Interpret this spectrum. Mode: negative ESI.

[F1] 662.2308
59.0139:4[C2H3O2-] 89.0245:3 101.0245:2 131.0713:7[C6H11O3-] 147.0327:4 160.0403:13[C9H6NO2-] 162.0560:100[C9H8NO2-] 188.0353:8[C10H6NO3-] 206.0459:68[C10H8NO4-] 293.1251:8 368.0986:51[C16H18NO9-]
Annotation: Precursor ion composition C28H40NO17-; no structure assigned. CE 27.5.

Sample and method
Organism listed for the study: Zea mays
Instrument: Q Exactive
Study: Reference metabolome of Zea mays, several tissues, redundant spectra removed
